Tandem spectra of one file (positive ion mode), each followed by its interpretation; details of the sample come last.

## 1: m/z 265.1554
mz = 84.083 intensity = 2
mz = 86.097 intensity = 3 id = C5H12N+ (loss of C9H9NO3)
mz = 93.071 intensity = 2 id = C7H9+ (loss of C7H12N2O3)
mz = 103.055 intensity = 10 id = C8H7+ (loss of C6H14N2O3)
mz = 104.057 intensity = 2
mz = 116.072 intensity = 14 id = C5H10NO2+ (loss of C9H11NO)
mz = 118.087 intensity = 1 id = C5H12NO2+ (loss of C9H9NO)
mz = 120.082 intensity = 100 id = C8H10N+ (loss of C6H11NO3)
mz = 121.085 intensity = 8
mz = 129.104 intensity = 2
mz = 146.061 intensity = 2 id = C9H8NO+ (loss of C5H13NO2)
mz = 175.121 intensity = 1
mz = 189.073 intensity = 2
mz = 221.130 intensity = 3
Level 3: related to the [M+H]+ ion of Phenylalanylisoleucine, CCC(C)C(NC(=O)C(N)Cc1ccccc1)C(=O)O, with -CH2 (-14.0157 Da). Formula C14H20N2O3, [M+H]+. Likely change: one CH2 fewer (demethylated form or lower homolog). RT = 143 s

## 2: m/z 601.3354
mz = 86.097 intensity = 26 id = C5H12N+
mz = 141.105 intensity = 10
mz = 197.127 intensity = 7 id = C5H17N4O4+
mz = 201.123 intensity = 5
mz = 203.104 intensity = 100
mz = 204.107 intensity = 10
mz = 245.110 intensity = 6
mz = 272.176 intensity = 37
mz = 282.183 intensity = 8 id = C14H24N3O3+
mz = 300.171 intensity = 99
mz = 301.174 intensity = 18
mz = 302.175 intensity = 16
mz = 303.175 intensity = 5
mz = 399.238 intensity = 22
C30H45N6O7+; most likely C30H44N6O7 as [M+H]+. No structure assigned. Likely class: Polypeptides. RT = 161 s.
Candidates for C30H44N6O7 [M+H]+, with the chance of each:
  CC(C)CC(N)C(=O)NC(Cc1c[nH]c2ccccc12)C(=O)NC(C(=O)N1CCCC1C(=O)NC(CO)C(=O)O)C(C)C (in silico) 0.15
  CCC(C)C(N)C(=O)NC(Cc1c[nH]c2ccccc12)C(=O)NC(C(=O)N1CCCC1C(=O)NC(CO)C(=O)O)C(C)C (in silico) 0.05
  none of these 0.80

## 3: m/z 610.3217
mz = 86.098 intensity = 53 id = C5H12N+
mz = 120.082 intensity = 82 id = C8H10N+
mz = 143.118 intensity = 95 id = C7H15N2O+
mz = 217.134 intensity = 100 id = C13H17N2O+
mz = 219.152 intensity = 52 id = C13H19N2O+
mz = 226.082 intensity = 32 id = C9H12N3O4+
mz = 226.119 intensity = 40 id = C10H16N3O3+
mz = 227.104 intensity = 40 id = C10H15N2O4+
mz = 244.094 intensity = 34 id = C9H14N3O5+
mz = 245.130 intensity = 66 id = C14H17N2O2+
mz = 355.161 intensity = 71 id = C15H23N4O6+
mz = 356.167 intensity = 32
mz = 454.228 intensity = 83
mz = 525.271 intensity = 92 id = C28H37N4O6+ (loss of C4H7NO)
Composition C32H44N5O7+; not identified further. This ion alone may not settle the call. RT = 165 s

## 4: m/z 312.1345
mz = 97.029 intensity = 9 id = C5H5O2+
mz = 130.064 intensity = 11
mz = 156.082 intensity = 79 id = C11H10N+ (loss of C6H8N2O3)
mz = 158.022 intensity = 10
mz = 168.084 intensity = 11
mz = 206.099 intensity = 11 id = C15H12N+ (loss of C2H6N2O3)
mz = 208.102 intensity = 9
mz = 249.082 intensity = 9
mz = 251.110 intensity = 11
mz = 268.151 intensity = 8
mz = 274.944 intensity = 9
mz = 281.919 intensity = 9
mz = 295.109 intensity = 100 id = C17H15N2O3+ (loss of NH3)
mz = 296.115 intensity = 8
C17H18N3O3+; most likely C17H17N3O3 as [M+H]+. No structure assigned. RT = 201 s

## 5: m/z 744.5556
mz = 81.071 intensity = 5 id = C6H9+
mz = 86.098 intensity = 6 id = C5H12N+
mz = 184.075 intensity = 100
mz = 200.955 intensity = 10
mz = 226.951 intensity = 6
mz = 336.928 intensity = 7
mz = 404.923 intensity = 8
mz = 603.537 intensity = 20 id = C39H71O4+ (loss of C2H8NO4P)
mz = 604.545 intensity = 13 id = C35H75NO4P+ (loss of C6H4O4)
mz = 605.552 intensity = 33 id = C39H73O4+ (loss of C2H6NO4P)
mz = 606.559 intensity = 16
mz = 607.560 intensity = 6
mz = 683.457 intensity = 6
mz = 683.514 intensity = 6
Composition C41H79NO8P+; not identified further. Likely class: Glycerophospholipids. RT = 395 s

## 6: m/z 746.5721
mz = 95.086 intensity = 6 id = C7H11+
mz = 146.982 intensity = 5
mz = 184.074 intensity = 100 id = C5H15NO4P+
mz = 185.079 intensity = 6
mz = 200.951 intensity = 35
mz = 265.253 intensity = 7 id = C18H33O+
mz = 336.929 intensity = 12
mz = 472.897 intensity = 6
mz = 566.544 intensity = 9
mz = 603.533 intensity = 17
mz = 604.541 intensity = 11 id = C35H75NO4P+ (loss of C6H6O4)
mz = 605.551 intensity = 38 id = C39H73O4+ (loss of C2H8NO4P)
mz = 606.545 intensity = 12
mz = 607.557 intensity = 6
Composition C41H81NO8P+; not identified further. Likely class: Glycerophospholipids. RT = 408 s

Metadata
Organism or sample type: Prevotella sp. oral taxon 472
Acquired on: maXis
Sample: material: bacterial culture; method: polar C18 reverse phase, positive ESI, maXis Q-ToF; extract: methanol; medium: fecal culture medium with bile salts; time: 72 h anaerobic incubation; strain: Prevotella sp. F0295
Data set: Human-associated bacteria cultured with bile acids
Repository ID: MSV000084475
